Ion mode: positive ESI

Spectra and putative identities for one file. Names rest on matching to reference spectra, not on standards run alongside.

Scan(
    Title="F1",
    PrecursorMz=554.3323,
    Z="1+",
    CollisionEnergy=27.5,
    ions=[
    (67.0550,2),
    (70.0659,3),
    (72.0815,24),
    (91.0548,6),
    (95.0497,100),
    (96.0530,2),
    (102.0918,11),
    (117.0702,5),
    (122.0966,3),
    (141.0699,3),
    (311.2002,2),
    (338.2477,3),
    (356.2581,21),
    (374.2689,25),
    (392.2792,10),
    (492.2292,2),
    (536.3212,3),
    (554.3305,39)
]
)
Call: Ion formula probably C29H48NO9+.
Peak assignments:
- m/z 554.3305 precursor
- m/z 392.2792 C23H38NO4+
- m/z 374.2689 C23H36NO3+
- m/z 356.2581 C23H34NO2+
- m/z 117.0702 C9H9+
- m/z 102.0918 C5H12NO+
- m/z 95.0497 C6H7O+
- m/z 91.0548 C7H7+
- m/z 72.0815 C4H10N+

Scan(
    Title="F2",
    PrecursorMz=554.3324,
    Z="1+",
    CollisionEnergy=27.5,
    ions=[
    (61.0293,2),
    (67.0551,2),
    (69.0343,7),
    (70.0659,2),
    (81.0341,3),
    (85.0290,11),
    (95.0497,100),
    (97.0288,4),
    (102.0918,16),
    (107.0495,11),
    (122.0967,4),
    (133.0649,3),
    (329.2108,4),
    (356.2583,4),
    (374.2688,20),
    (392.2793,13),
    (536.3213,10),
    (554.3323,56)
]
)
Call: Ion formula probably C29H48NO9+.
Peak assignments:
- m/z 554.3323 precursor
- m/z 536.3213 C29H46NO8+ (loss of H2O)
- m/z 392.2793 C23H38NO4+
- m/z 374.2688 C23H36NO3+
- m/z 122.0967 C8H12N+
- m/z 107.0495 C7H7O+
- m/z 102.0918 C5H12NO+
- m/z 97.0288 C5H5O2+
- m/z 95.0497 C6H7O+
- m/z 85.0290 C4H5O2+
- m/z 69.0343 C4H5O+

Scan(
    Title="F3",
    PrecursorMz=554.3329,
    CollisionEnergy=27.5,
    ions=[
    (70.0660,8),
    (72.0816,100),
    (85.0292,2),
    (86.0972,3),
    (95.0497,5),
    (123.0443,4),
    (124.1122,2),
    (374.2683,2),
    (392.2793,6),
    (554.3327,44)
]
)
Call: No annotation.

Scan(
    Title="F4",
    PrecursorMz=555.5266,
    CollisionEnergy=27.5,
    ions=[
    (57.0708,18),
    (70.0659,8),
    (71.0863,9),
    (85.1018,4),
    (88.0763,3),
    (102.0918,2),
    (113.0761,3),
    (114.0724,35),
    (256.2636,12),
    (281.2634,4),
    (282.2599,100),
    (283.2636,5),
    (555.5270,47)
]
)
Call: Unknown.

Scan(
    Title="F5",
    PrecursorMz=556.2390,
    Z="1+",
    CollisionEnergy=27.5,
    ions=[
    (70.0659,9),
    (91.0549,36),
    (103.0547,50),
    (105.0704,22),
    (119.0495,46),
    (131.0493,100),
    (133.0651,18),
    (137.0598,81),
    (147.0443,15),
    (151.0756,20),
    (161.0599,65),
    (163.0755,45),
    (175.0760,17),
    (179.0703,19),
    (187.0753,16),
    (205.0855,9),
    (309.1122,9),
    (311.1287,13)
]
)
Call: Ion formula C26H38NO12+; adduct and structure open.
Peak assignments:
- m/z 205.0855 C12H13O3+
- m/z 187.0753 C12H11O2+
- m/z 179.0703 C10H11O3+
- m/z 175.0760 C11H11O2+
- m/z 163.0755 C10H11O2+
- m/z 161.0599 C10H9O2+
- m/z 151.0756 C9H11O2+
- m/z 147.0443 C9H7O2+
- m/z 137.0598 C8H9O2+
- m/z 133.0651 C9H9O+
- m/z 131.0493 C9H7O+
- m/z 119.0495 C8H7O+
- m/z 105.0704 C8H9+
- m/z 103.0547 C8H7+
- m/z 91.0549 C7H7+

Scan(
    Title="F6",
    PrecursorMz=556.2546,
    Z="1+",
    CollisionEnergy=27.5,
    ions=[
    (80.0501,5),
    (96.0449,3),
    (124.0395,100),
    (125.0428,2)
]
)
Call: Ion formula C30H38NO9+; adduct and structure open.
Peak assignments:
- m/z 124.0395 C6H6NO2+
- m/z 80.0501 C5H6N+

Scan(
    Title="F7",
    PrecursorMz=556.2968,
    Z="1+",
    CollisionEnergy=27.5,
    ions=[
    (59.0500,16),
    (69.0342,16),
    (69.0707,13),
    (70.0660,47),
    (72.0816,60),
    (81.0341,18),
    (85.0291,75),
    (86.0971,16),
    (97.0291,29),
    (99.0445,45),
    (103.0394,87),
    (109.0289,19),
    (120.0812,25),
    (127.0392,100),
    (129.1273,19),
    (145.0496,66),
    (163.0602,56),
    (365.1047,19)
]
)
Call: Ion formula C24H46NO13+; adduct and structure open.
Peak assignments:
- m/z 163.0602 C6H11O5+
- m/z 145.0496 C6H9O4+
- m/z 129.1273 C8H17O+
- m/z 127.0392 C6H7O3+
- m/z 109.0289 C6H5O2+
- m/z 103.0394 C4H7O3+
- m/z 99.0445 C5H7O2+
- m/z 97.0291 C5H5O2+
- m/z 85.0291 C4H5O2+
- m/z 81.0341 C5H5O+
- m/z 69.0707 C5H9+
- m/z 69.0342 C4H5O+
- m/z 59.0500 C3H7O+

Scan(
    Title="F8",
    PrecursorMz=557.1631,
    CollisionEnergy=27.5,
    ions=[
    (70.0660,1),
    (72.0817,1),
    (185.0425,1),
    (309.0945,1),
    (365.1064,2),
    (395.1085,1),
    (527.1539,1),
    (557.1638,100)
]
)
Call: Unassigned.

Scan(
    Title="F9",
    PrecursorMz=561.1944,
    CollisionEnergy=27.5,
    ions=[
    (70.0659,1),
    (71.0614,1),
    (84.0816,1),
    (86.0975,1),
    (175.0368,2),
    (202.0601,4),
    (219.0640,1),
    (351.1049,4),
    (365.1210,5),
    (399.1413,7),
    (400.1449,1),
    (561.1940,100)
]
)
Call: Not annotated.

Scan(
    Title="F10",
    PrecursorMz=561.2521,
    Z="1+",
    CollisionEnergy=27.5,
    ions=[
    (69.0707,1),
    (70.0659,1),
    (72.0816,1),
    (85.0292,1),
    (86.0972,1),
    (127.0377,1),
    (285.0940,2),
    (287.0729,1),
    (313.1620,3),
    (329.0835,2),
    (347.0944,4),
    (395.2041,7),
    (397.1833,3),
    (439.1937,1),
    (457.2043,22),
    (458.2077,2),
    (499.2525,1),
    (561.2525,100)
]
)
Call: C24H42NaO13+; most likely C24H42O13 as [M+Na]+. No structure assigned.
Peak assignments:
- m/z 561.2525 precursor
- m/z 499.2525 C23H40NaO10+ (loss of CH2O3)
- m/z 457.2043 C20H34NaO10+
- m/z 397.1833 C18H30NaO8+
- m/z 395.2041 C19H32NaO7+
- m/z 313.1620 C14H26NaO6+
- m/z 127.0377 C4H8NaO3+

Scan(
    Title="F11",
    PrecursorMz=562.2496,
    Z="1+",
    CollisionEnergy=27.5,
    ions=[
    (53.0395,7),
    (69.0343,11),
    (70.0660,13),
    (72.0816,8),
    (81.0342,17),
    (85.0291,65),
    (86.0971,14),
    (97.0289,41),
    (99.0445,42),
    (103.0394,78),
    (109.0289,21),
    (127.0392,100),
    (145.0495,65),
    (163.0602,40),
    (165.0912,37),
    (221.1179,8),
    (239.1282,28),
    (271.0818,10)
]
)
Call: Ion formula C25H40NO13+; adduct and structure open.
Peak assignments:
- m/z 271.0818 C12H15O7+
- m/z 239.1282 C13H19O4+
- m/z 221.1179 C13H17O3+
- m/z 165.0912 C10H13O2+
- m/z 163.0602 C6H11O5+
- m/z 145.0495 C6H9O4+
- m/z 127.0392 C6H7O3+
- m/z 109.0289 C6H5O2+
- m/z 103.0394 C4H7O3+
- m/z 99.0445 C5H7O2+
- m/z 97.0289 C5H5O2+
- m/z 85.0291 C4H5O2+
- m/z 81.0342 C5H5O+
- m/z 69.0343 C4H5O+
- m/z 53.0395 C4H5+

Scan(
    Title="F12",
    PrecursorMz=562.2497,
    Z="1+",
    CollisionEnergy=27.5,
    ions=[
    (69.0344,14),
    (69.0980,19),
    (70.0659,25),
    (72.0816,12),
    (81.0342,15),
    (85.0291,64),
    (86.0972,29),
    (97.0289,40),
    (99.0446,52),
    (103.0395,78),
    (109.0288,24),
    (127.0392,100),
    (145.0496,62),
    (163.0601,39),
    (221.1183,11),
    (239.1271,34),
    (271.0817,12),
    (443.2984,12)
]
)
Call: Ion formula C25H40NO13+; adduct and structure open.
Peak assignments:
- m/z 271.0817 C12H15O7+
- m/z 221.1183 C13H17O3+
- m/z 163.0601 C6H11O5+
- m/z 145.0496 C6H9O4+
- m/z 127.0392 C6H7O3+
- m/z 109.0288 C6H5O2+
- m/z 103.0395 C4H7O3+
- m/z 99.0446 C5H7O2+
- m/z 97.0289 C5H5O2+
- m/z 85.0291 C4H5O2+
- m/z 81.0342 C5H5O+
- m/z 69.0344 C4H5O+

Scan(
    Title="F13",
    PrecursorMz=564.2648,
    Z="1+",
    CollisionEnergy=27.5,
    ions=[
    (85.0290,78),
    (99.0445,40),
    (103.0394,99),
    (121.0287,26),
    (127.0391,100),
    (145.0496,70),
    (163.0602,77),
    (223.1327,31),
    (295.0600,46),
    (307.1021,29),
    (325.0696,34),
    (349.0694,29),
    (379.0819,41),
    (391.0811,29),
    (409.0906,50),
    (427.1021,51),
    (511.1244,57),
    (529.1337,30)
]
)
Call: Ion formula C25H42NO13+; adduct and structure open.
Peak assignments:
- m/z 307.1021 C12H19O9+
- m/z 295.0600 C17H11O5+
- m/z 223.1327 C13H19O3+
- m/z 163.0602 C6H11O5+
- m/z 145.0496 C6H9O4+
- m/z 127.0391 C6H7O3+
- m/z 121.0287 C7H5O2+
- m/z 103.0394 C4H7O3+
- m/z 99.0445 C5H7O2+
- m/z 85.0290 C4H5O2+

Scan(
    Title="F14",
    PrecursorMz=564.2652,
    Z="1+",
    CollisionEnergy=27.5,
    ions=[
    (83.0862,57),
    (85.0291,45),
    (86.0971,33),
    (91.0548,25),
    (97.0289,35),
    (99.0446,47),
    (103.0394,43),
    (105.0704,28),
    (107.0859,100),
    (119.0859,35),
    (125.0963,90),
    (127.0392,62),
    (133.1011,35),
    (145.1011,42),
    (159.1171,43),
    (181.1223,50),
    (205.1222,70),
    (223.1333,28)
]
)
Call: Ion formula C25H42NO13+; adduct and structure open.
Peak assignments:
- m/z 223.1333 C13H19O3+
- m/z 205.1222 C13H17O2+
- m/z 181.1223 C11H17O2+
- m/z 159.1171 C12H15+
- m/z 145.1011 C11H13+
- m/z 133.1011 C10H13+
- m/z 127.0392 C6H7O3+
- m/z 125.0963 C8H13O+
- m/z 119.0859 C9H11+
- m/z 107.0859 C8H11+
- m/z 105.0704 C8H9+
- m/z 103.0394 C4H7O3+
- m/z 99.0446 C5H7O2+
- m/z 97.0289 C5H5O2+
- m/z 91.0548 C7H7+
- m/z 85.0291 C4H5O2+
- m/z 83.0862 C6H11+

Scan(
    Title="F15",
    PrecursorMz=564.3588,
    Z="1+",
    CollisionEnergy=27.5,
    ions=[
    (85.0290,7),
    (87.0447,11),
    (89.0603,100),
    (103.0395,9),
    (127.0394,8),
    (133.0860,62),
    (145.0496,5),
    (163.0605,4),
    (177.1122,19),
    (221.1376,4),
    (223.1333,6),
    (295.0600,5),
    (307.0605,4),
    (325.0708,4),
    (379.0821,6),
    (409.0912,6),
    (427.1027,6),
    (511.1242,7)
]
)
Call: dodecaethylene glycol, OCCOCCOCCOCCOCCOCCOCCOCCOCCOCCOCCOCCO; C24H50O13, [M+NH4]+. No standard was run.
Peak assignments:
- m/z 223.1333 C13H19O3+
- m/z 177.1122 C8H17O4+ (piece *CCOCCOCCOCCO)
- m/z 163.0605 C6H11O5+
- m/z 145.0496 C6H9O4+
- m/z 133.0860 C6H13O3+ (piece *CCOCCOCCO)
- m/z 127.0394 C6H7O3+
- m/z 103.0395 C4H7O3+
- m/z 89.0603 C4H9O2+ (piece *CCOCCO)
- m/z 87.0447 C4H7O2+
- m/z 85.0290 C4H5O2+
Possible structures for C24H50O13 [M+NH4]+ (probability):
- dodecaethylene glycol, OCCOCCOCCOCCOCCOCCOCCOCCOCCOCCOCCOCCO, p=0.92
- not listed, p=0.08

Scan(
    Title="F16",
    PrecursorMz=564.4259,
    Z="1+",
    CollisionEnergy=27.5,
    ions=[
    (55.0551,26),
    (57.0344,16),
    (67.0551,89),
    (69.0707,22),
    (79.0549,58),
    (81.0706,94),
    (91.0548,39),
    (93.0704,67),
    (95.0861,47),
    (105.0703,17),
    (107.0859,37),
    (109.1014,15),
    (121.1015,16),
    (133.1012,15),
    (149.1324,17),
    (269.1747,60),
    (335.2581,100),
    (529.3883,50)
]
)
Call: C33H58NO6+; most likely C33H54O6 as [M+NH4]+. No structure assigned.
Peak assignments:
- m/z 529.3883 C33H53O5+ (loss of H2O + NH3)
- m/z 335.2581 C21H35O3+
- m/z 269.1747 C15H25O4+
- m/z 149.1324 C11H17+
- m/z 133.1012 C10H13+
- m/z 121.1015 C9H13+
- m/z 109.1014 C8H13+
- m/z 107.0859 C8H11+
- m/z 105.0703 C8H9+
- m/z 95.0861 C7H11+
- m/z 93.0704 C7H9+
- m/z 91.0548 C7H7+
- m/z 81.0706 C6H9+
- m/z 79.0549 C6H7+
- m/z 69.0707 C5H9+
- m/z 67.0551 C5H7+
- m/z 57.0344 C3H5O+
- m/z 55.0551 C4H7+

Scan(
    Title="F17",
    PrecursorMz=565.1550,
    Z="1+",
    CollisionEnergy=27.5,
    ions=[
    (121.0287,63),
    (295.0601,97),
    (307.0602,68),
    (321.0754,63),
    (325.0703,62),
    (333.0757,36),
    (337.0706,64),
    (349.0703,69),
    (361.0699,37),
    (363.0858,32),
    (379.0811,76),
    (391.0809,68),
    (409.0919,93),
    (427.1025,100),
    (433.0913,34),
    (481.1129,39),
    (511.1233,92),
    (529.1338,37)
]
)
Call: Isoschaftoside, C26H28O14, [M+H]+, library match (level 2). SMILES O=c1cc(-c2ccc(O)cc2)oc2c(C3OC(CO)C(O)C(O)C3O)c(O)c(C3OCC(O)C(O)C3O)c(O)c12 Could also be Schaftoside (O=c1cc(-c2ccc(O)cc2)oc2c(C3OCC(O)C(O)C3O)c(O)c(C3OC(CO)C(O)C(O)C3O)c(O)c12).
Peak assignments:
- m/z 529.1338 C26H25O12+ (loss of 2 H2O)
- m/z 511.1233 C26H23O11+ (loss of 3 H2O)
- m/z 481.1129 C25H21O10+ (loss of CH8O4)
- m/z 427.1025 C22H19O9+
- m/z 337.0706 C19H13O6+
- m/z 325.0703 C18H13O6+
- m/z 321.0754 C19H13O5+
- m/z 307.0602 C18H11O5+
- m/z 295.0601 C17H11O5+
- m/z 121.0287 C7H5O2+

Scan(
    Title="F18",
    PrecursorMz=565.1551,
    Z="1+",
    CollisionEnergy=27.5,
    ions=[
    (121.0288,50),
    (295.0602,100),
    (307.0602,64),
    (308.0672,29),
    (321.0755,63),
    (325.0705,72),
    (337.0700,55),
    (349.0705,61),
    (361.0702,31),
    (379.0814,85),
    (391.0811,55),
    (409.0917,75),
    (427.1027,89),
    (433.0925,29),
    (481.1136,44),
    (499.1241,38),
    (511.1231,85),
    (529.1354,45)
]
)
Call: [M+H]+, C26H28O14, O=c1cc(-c2ccc(O)cc2)oc2c(C3OC(CO)C(O)C(O)C3O)c(O)c(C3OCC(O)C(O)C3O)c(O)c12, Isoschaftoside [level 2] The spectrum does not separate it from Schaftoside (O=c1cc(-c2ccc(O)cc2)oc2c(C3OCC(O)C(O)C3O)c(O)c(C3OC(CO)C(O)C(O)C3O)c(O)c12).
Peak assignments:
- m/z 529.1354 C26H25O12+ (loss of 2 H2O)
- m/z 511.1231 C26H23O11+ (loss of 3 H2O)
- m/z 499.1241 C25H23O11+ (loss of CH6O3)
- m/z 481.1136 C25H21O10+ (loss of CH8O4)
- m/z 433.0925 C24H17O8+
- m/z 427.1027 C22H19O9+
- m/z 325.0705 C18H13O6+
- m/z 321.0755 C19H13O5+
- m/z 307.0602 C18H11O5+
- m/z 295.0602 C17H11O5+
- m/z 121.0288 C7H5O2+

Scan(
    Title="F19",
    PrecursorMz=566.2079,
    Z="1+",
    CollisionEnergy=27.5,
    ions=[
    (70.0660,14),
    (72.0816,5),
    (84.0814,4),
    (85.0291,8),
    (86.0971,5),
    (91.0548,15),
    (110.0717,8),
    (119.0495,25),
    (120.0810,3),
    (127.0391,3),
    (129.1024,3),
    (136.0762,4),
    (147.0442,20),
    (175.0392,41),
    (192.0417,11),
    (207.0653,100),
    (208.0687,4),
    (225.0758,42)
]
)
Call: Ion formula C23H36NO15+; adduct and structure open.
Peak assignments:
- m/z 225.0758 C11H13O5+
- m/z 207.0653 C11H11O4+
- m/z 192.0417 C10H8O4+•
- m/z 175.0392 C10H7O3+
- m/z 147.0442 C9H7O2+
- m/z 119.0495 C8H7O+
- m/z 91.0548 C7H7+
- m/z 85.0291 C4H5O2+

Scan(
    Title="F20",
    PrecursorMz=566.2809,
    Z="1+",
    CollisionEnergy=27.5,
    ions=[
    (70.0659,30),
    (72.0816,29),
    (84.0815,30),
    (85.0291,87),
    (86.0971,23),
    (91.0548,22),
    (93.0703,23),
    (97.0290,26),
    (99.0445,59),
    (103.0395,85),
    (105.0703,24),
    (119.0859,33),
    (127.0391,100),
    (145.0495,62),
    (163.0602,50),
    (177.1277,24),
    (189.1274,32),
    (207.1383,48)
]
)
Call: Ion formula C25H44NO13+; adduct and structure open.
Peak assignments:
- m/z 207.1383 C13H19O2+
- m/z 189.1274 C13H17O+
- m/z 177.1277 C12H17O+
- m/z 163.0602 C6H11O5+
- m/z 145.0495 C6H9O4+
- m/z 127.0391 C6H7O3+
- m/z 119.0859 C9H11+
- m/z 105.0703 C8H9+
- m/z 103.0395 C4H7O3+
- m/z 99.0445 C5H7O2+
- m/z 97.0290 C5H5O2+
- m/z 93.0703 C7H9+
- m/z 91.0548 C7H7+
- m/z 85.0291 C4H5O2+

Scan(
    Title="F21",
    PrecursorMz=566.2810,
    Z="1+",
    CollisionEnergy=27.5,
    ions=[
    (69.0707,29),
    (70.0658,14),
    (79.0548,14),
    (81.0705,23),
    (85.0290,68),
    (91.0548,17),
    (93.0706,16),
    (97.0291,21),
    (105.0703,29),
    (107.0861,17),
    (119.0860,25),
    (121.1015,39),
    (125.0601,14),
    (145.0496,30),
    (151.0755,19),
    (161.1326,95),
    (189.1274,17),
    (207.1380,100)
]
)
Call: C25H44NO13+; most likely C25H40O13 as [M+NH4]+. No structure assigned.
Peak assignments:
- m/z 207.1380 C13H19O2+
- m/z 189.1274 C13H17O+
- m/z 161.1326 C12H17+
- m/z 151.0755 C9H11O2+
- m/z 145.0496 C6H9O4+
- m/z 125.0601 C7H9O2+
- m/z 121.1015 C9H13+
- m/z 119.0860 C9H11+
- m/z 107.0861 C8H11+
- m/z 105.0703 C8H9+
- m/z 97.0291 C5H5O2+
- m/z 93.0706 C7H9+
- m/z 91.0548 C7H7+
- m/z 85.0290 C4H5O2+
- m/z 81.0705 C6H9+
- m/z 79.0548 C6H7+
- m/z 69.0707 C5H9+

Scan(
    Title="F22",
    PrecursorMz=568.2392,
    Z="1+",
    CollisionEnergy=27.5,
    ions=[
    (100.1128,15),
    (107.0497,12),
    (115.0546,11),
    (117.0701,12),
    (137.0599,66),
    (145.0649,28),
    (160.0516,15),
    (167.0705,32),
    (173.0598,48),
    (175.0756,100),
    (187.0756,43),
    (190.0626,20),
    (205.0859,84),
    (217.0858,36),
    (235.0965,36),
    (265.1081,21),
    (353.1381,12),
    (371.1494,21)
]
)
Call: Ion formula C27H38NO12+; adduct and structure open. Likely class: Lignan glycosides.
Peak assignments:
- m/z 371.1494 C21H23O6+
- m/z 265.1081 C14H17O5+
- m/z 235.0965 C13H15O4+
- m/z 217.0858 C13H13O3+
- m/z 205.0859 C12H13O3+
- m/z 190.0626 C11H10O3+•
- m/z 187.0756 C12H11O2+
- m/z 175.0756 C11H11O2+
- m/z 173.0598 C11H9O2+
- m/z 167.0705 C9H11O3+
- m/z 160.0516 C10H8O2+•
- m/z 145.0649 C10H9O+
- m/z 137.0599 C8H9O2+
- m/z 117.0701 C9H9+
- m/z 115.0546 C9H7+
- m/z 107.0497 C7H7O+

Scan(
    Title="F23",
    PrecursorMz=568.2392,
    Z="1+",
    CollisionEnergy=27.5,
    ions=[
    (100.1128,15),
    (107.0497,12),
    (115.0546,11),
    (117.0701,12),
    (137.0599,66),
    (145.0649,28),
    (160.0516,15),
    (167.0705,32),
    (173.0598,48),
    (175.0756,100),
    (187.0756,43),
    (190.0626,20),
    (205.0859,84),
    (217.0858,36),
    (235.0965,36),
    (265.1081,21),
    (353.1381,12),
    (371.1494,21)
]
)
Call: Ion formula C27H38NO12+; adduct and structure open.
Peak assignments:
- m/z 371.1494 C21H23O6+
- m/z 265.1081 C14H17O5+
- m/z 235.0965 C13H15O4+
- m/z 217.0858 C13H13O3+
- m/z 205.0859 C12H13O3+
- m/z 190.0626 C11H10O3+•
- m/z 187.0756 C12H11O2+
- m/z 175.0756 C11H11O2+
- m/z 173.0598 C11H9O2+
- m/z 167.0705 C9H11O3+
- m/z 160.0516 C10H8O2+•
- m/z 145.0649 C10H9O+
- m/z 137.0599 C8H9O2+
- m/z 117.0701 C9H9+
- m/z 115.0546 C9H7+
- m/z 107.0497 C7H7O+

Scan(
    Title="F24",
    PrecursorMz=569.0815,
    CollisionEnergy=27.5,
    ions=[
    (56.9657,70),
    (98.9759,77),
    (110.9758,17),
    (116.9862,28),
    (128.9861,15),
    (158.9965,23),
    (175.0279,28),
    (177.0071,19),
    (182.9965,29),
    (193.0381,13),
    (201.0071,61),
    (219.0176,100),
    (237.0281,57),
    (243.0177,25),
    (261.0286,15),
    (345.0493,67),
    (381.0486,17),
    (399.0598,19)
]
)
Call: Unknown.

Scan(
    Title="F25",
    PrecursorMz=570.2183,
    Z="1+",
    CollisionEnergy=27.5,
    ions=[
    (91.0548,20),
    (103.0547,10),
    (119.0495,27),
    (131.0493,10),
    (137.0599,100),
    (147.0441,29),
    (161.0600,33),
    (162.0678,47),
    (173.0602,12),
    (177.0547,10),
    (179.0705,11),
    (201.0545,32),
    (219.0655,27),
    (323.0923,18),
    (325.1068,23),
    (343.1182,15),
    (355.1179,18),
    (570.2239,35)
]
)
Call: Ion formula C26H36NO13+; adduct and structure open.
Peak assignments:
- m/z 570.2239 precursor
- m/z 343.1182 C19H19O6+
- m/z 219.0655 C12H11O4+
- m/z 201.0545 C12H9O3+
- m/z 179.0705 C10H11O3+
- m/z 177.0547 C10H9O3+
- m/z 173.0602 C11H9O2+
- m/z 162.0678 C10H10O2+•
- m/z 161.0600 C10H9O2+
- m/z 147.0441 C9H7O2+
- m/z 137.0599 C8H9O2+
- m/z 131.0493 C9H7O+
- m/z 119.0495 C8H7O+
- m/z 103.0547 C8H7+
- m/z 91.0548 C7H7+

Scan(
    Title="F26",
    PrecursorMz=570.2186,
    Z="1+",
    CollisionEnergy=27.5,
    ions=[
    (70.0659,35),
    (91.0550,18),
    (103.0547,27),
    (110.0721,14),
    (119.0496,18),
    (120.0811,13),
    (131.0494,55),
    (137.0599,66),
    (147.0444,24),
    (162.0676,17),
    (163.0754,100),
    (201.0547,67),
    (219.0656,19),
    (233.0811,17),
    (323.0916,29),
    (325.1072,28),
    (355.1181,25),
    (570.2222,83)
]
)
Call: Ion formula C26H36NO13+; adduct and structure open.
Peak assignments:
- m/z 570.2222 precursor
- m/z 233.0811 C13H13O4+
- m/z 219.0656 C12H11O4+
- m/z 201.0547 C12H9O3+
- m/z 163.0754 C10H11O2+
- m/z 162.0676 C10H10O2+•
- m/z 147.0444 C9H7O2+
- m/z 137.0599 C8H9O2+
- m/z 131.0494 C9H7O+
- m/z 119.0496 C8H7O+
- m/z 103.0547 C8H7+
- m/z 91.0550 C7H7+

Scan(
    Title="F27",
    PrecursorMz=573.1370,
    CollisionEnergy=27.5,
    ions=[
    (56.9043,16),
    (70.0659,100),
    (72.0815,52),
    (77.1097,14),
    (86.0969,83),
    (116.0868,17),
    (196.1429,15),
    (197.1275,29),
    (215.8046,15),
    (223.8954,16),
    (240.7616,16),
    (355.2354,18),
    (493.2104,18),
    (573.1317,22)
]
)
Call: No annotation.

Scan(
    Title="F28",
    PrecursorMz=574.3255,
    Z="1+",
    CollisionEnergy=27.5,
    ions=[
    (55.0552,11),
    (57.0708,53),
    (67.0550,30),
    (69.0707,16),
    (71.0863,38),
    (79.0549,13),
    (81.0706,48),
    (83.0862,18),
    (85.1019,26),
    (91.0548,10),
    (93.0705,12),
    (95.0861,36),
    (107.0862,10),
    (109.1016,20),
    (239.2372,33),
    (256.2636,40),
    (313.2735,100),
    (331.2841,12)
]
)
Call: Ion formula C25H52NO11S+; adduct and structure open.
Peak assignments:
- m/z 331.2841 C19H39O4+
- m/z 313.2735 C19H37O3+
- m/z 256.2636 C16H34NO+
- m/z 239.2372 C16H31O+
- m/z 109.1016 C8H13+
- m/z 107.0862 C8H11+
- m/z 95.0861 C7H11+
- m/z 93.0705 C7H9+
- m/z 91.0548 C7H7+
- m/z 85.1019 C6H13+
- m/z 83.0862 C6H11+
- m/z 81.0706 C6H9+
- m/z 79.0549 C6H7+
- m/z 71.0863 C5H11+
- m/z 69.0707 C5H9+
- m/z 67.0550 C5H7+
- m/z 57.0708 C4H9+
- m/z 55.0552 C4H7+

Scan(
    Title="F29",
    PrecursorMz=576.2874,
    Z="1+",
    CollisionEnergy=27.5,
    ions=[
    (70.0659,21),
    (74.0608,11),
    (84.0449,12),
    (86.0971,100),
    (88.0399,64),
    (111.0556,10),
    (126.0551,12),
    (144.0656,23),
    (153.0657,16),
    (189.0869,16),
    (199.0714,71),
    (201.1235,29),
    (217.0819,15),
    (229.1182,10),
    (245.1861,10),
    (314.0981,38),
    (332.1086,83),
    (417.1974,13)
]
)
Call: C24H42N5O11+; most likely C24H41N5O11 as [M+H]+. No structure assigned. Likely class: Polypeptides.
Peak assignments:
- m/z 332.1086 C12H18N3O8+
- m/z 245.1861 C12H25N2O3+
- m/z 229.1182 C10H17N2O4+
- m/z 217.0819 C8H13N2O5+
- m/z 201.1235 C9H17N2O3+
- m/z 199.0714 C8H11N2O4+
- m/z 189.0869 C7H13N2O4+
- m/z 153.0657 C7H9N2O2+
- m/z 144.0656 C6H10NO3+
- m/z 126.0551 C6H8NO2+
- m/z 111.0556 C5H7N2O+
- m/z 88.0399 C3H6NO2+
- m/z 86.0971 C5H12N+
- m/z 84.0449 C4H6NO+
- m/z 74.0608 C3H8NO+
- m/z 70.0659 C4H8N+
